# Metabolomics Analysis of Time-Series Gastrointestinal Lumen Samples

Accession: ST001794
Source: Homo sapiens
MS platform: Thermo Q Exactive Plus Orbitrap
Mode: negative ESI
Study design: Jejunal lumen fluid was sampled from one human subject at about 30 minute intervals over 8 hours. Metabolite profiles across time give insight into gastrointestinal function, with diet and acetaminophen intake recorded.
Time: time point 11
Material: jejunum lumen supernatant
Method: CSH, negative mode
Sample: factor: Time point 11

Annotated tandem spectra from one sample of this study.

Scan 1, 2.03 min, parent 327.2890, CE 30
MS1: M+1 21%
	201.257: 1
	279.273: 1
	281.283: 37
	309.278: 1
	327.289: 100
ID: The ion is C20H39O3-. (p = 1.00)

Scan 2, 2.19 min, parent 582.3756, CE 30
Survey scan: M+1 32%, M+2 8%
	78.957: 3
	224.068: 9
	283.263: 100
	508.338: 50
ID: Fragment formulas: 508.338 C25H51NO7P-, 283.263 C18H35O2-, 224.068 C7H15NO5P-. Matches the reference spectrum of LPC 18:0: C26H54NO7P, ion [M+CH3COO]-.

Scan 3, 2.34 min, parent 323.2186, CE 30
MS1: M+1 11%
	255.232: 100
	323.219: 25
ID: The ion is C17H32NaO4-. Likely class: Fatty Acyls. This ion alone may not settle the call. (p = 0.98)
